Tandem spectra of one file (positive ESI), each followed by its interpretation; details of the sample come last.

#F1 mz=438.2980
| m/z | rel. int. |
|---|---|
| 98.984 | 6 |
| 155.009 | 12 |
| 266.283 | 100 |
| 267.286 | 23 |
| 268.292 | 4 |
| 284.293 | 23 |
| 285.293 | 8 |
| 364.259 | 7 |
Fragment formulas: 364.259 C18H39NO4P+, 284.293 C18H38NO+, 266.283 C18H36N+, 155.009 C3H8O5P+, 98.984 H4O4P+. [M+H]+ of C21H44NO6P. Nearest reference: LPE O-16:1; the fit is partial. The chain is known only by its carbons and double bonds. Class: ether lysophosphatidylethanolamine. Observed at 6.4 min.

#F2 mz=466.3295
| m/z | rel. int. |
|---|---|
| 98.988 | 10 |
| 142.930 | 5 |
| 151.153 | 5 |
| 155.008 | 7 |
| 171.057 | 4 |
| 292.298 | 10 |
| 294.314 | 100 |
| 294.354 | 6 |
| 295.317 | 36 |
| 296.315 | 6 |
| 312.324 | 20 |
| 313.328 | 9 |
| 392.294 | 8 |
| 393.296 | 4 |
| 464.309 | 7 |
Peaks explained: 392.294 C20H43NO4P+, 312.324 C20H42NO+, 294.314 C20H40N+, 292.298 C20H38N+. Likely formula C23H48NO6P ([M+H]+, ion C23H49NO6P+). Class: Glycerophospholipids. Estimated probability 0.91. Observed at 6.7 min.
Structure candidates for C23H48NO6P [M+H]+, most likely first: CCCCCCCCC=CCCCCCCCCNCCOP(=O)(O)OCC(O)CO (in silico) 0.09; none of these 0.91

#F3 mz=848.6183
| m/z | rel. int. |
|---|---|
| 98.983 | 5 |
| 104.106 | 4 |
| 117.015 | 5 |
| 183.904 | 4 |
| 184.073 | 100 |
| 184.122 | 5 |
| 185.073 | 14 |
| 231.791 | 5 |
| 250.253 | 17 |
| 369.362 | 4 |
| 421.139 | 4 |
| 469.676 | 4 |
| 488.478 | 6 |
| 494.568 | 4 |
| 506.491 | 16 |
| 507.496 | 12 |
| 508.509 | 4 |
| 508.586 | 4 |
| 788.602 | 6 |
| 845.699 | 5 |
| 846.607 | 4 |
Assigned ions: 506.491 C33H64NO2+, 494.568 C34H72N+, 250.253 C17H32N+, 184.073 C5H15NO4P+, 104.106 C5H14NO+, 98.983 H4O4P+. Composition C49H87NO8P+; not identified further. Estimated probability 0.95. Observed at 9.0 min.

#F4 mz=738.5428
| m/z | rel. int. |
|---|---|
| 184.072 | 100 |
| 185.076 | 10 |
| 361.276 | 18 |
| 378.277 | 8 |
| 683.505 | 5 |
Likely formula C42H76NO7P ([M+H]+, ion C42H77NO7P+). Estimated probability 0.91. Observed at 9.2 min.

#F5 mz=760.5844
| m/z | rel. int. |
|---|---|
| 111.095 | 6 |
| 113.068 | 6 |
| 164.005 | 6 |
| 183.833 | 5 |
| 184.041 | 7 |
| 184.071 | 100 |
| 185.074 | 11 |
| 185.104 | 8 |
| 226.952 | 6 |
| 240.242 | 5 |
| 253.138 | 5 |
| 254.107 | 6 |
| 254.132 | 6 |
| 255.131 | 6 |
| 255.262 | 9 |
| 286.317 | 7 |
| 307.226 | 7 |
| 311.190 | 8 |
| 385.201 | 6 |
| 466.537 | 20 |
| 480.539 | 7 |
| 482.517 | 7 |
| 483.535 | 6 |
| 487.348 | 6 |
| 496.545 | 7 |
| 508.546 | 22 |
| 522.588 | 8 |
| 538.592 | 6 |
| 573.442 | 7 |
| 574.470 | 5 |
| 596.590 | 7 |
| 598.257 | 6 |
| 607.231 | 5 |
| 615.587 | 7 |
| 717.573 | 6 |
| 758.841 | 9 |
Fragment formulas: 508.546 C34H70NO+, 496.545 C33H70NO+, 466.537 C32H68N+, 307.226 C19H31O3+. Level 3: PC 34:1 | C42H82NO8P | [M+H]+. Observed at 12.2 min.

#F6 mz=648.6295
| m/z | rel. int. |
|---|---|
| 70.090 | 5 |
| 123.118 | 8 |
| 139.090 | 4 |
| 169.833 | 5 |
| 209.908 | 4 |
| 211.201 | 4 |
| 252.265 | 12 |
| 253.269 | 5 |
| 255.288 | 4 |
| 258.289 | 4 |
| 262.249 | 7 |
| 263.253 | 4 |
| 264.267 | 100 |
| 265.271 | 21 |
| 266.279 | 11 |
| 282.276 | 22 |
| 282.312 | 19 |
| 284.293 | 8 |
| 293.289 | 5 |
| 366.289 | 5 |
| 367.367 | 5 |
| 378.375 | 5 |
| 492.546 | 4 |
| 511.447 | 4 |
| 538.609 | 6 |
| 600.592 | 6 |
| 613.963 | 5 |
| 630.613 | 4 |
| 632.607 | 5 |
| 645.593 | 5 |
Cer 18:1;O2/24:1, C42H81NO3, [M+H]+; ceramide by its class-specific fragments. Observed at 12.8 min.

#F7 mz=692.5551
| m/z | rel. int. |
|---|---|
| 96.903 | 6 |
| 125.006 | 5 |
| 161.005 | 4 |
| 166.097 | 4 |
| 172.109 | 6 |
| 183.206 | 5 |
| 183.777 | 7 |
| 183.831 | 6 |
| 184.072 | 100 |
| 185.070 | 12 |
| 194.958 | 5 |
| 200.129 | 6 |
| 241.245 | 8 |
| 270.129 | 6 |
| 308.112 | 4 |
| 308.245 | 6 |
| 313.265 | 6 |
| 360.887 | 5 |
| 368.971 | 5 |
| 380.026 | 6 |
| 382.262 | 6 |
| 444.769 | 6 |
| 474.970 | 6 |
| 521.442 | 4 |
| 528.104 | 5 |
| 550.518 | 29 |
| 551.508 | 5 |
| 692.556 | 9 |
Main product ions: 550.518 C35H68NO3+, 184.072 C5H15NO4P+. Lipid: PC O-30:0 (C38H78NO7P, [M+H]+). Only the total of carbons and double bonds is known. Observed at 13.3 min.

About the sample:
Source given for the study: Pseudomonas aeruginosa group
MS platform: maXis
Study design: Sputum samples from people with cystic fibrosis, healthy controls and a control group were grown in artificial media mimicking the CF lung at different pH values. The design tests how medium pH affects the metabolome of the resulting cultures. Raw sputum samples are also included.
Material: sputum (uncultured)
Health: cystic fibrosis
Title: WinCF pH Experiments
